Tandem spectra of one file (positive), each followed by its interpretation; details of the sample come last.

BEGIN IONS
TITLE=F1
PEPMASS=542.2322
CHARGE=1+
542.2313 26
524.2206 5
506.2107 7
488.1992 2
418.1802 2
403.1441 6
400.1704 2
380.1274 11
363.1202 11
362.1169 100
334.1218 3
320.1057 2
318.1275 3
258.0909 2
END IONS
No confident match or formula. Retention 272 s.

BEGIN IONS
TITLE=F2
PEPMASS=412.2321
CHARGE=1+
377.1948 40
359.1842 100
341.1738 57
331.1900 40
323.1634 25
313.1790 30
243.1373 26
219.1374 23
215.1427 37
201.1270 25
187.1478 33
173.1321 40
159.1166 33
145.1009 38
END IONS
Likely formula C21H30O7 ([M+NH4]+, ion C21H34NO7+). Retention 273 s.
Assigned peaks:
- 377.1948 C21H29O6+ (H2O + NH3 lost)
- 359.1842 C21H27O5+ (2 H2O + NH3 lost)
- 341.1738 C21H25O4+ (H9NO3 lost)
- 331.1900 C20H27O4+ (CH7NO3 lost)
- 323.1634 C21H23O3+ (H11NO4 lost)
- 313.1790 C20H25O3+ (CH9NO4 lost)
- 219.1374 C14H19O2+
- 215.1427 C15H19O+
- 201.1270 C14H17O+
- 187.1478 C14H19+
- 173.1321 C13H17+
- 159.1166 C12H15+
- 145.1009 C11H13+

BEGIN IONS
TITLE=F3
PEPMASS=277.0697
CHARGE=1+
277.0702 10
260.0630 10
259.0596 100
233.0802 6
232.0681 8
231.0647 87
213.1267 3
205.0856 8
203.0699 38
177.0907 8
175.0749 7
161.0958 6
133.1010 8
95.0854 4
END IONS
Likely formula C14H12O6 ([M+H]+, ion C14H13O6+). Retention 273 s.
Assigned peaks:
- 277.0702 C14H13O6+ (precursor)
- 259.0596 C14H11O5+ (H2O lost)
- 233.0802 C13H13O4+ (CO2 lost)
- 231.0647 C13H11O4+ (CH2O2 lost)
- 205.0856 C12H13O3+ (C2O3 lost)
- 203.0699 C12H11O3+ (C2H2O3 lost)
- 177.0907 C11H13O2+ (C3O4 lost)
- 175.0749 C11H11O2+
- 161.0958 C11H13O+

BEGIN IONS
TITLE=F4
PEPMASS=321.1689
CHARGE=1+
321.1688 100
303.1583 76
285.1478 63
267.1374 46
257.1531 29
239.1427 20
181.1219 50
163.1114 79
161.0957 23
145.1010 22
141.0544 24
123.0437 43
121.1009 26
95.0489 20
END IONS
The ion is C18H25O5+. Retention 273 s.
Assigned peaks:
- 321.1688 C18H25O5+ (precursor)
- 303.1583 C18H23O4+ (H2O lost)
- 285.1478 C18H21O3+ (2 H2O lost)
- 267.1374 C18H19O2+ (3 H2O lost)
- 257.1531 C17H21O2+ (CH2O2 + H2O lost)
- 239.1427 C17H19O+ (CH6O4 lost)
- 181.1219 C11H17O2+
- 163.1114 C11H15O+
- 161.0957 C11H13O+
- 145.1010 C11H13+
- 141.0544 C7H9O3+
- 123.0437 C7H7O2+
- 95.0489 C6H7O+

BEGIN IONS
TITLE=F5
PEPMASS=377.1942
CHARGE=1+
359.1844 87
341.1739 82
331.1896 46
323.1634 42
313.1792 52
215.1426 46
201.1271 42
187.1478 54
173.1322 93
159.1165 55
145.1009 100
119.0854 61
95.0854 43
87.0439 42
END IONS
The ion is C21H29O6+. Retention 274 s.
Assigned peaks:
- 359.1844 C21H27O5+ (H2O lost)
- 341.1739 C21H25O4+ (2 H2O lost)
- 331.1896 C20H27O4+ (CH2O2 lost)
- 323.1634 C21H23O3+ (3 H2O lost)
- 313.1792 C20H25O3+ (CH2O2 + H2O lost)
- 215.1426 C15H19O+
- 201.1271 C14H17O+
- 187.1478 C14H19+
- 173.1322 C13H17+
- 159.1165 C12H15+
- 145.1009 C11H13+
- 119.0854 C9H11+
- 95.0854 C7H11+
- 87.0439 C4H7O2+

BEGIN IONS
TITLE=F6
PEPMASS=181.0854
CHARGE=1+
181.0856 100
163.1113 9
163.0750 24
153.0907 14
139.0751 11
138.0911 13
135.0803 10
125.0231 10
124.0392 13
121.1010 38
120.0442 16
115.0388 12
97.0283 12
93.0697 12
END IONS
The ion is C10H13O3+. Retention 274 s.
Assigned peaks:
- 181.0856 C10H13O3+ (precursor)
- 163.0750 C10H11O2+ (H2O lost)
- 153.0907 C9H13O2+ (CO lost)
- 139.0751 C8H11O2+ (C2H2O lost)
- 135.0803 C9H11O+ (CH2O2 lost)
- 125.0231 C6H5O3+ (C4H8 lost)
- 115.0388 C5H7O3+ (C5H6 lost)
- 97.0283 C5H5O2+ (C5H8O lost)
- 93.0697 C7H9+ (C3H4O3 lost)

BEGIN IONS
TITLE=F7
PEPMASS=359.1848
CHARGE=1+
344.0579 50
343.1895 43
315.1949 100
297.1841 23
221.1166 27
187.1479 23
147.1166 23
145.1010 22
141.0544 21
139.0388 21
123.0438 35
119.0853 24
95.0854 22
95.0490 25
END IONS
The ion is C21H27O5+. Retention 275 s.
Assigned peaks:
- 315.1949 C20H27O3+ (CO2 lost)
- 297.1841 C20H25O2+ (CH2O3 lost)
- 221.1166 C13H17O3+
- 187.1479 C14H19+
- 147.1166 C11H15+
- 145.1010 C11H13+
- 141.0544 C7H9O3+
- 139.0388 C7H7O3+
- 123.0438 C7H7O2+
- 119.0853 C9H11+
- 95.0854 C7H11+
- 95.0490 C6H7O+

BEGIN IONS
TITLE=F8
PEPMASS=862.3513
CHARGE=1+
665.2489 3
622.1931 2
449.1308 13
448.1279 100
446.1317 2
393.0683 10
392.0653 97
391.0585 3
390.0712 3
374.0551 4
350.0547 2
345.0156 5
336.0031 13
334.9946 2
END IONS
No annotation. Retention 275 s.

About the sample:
Organism: Alternaria
MS platform: Q Exactive
Time: 3 weeks
Extract: ethyl acetate
Material: fungal culture extract
Method: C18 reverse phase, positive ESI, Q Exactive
Project: Chemical and Genetic Fungal Diversity
Keywords: LCMS, ALTERNARIA
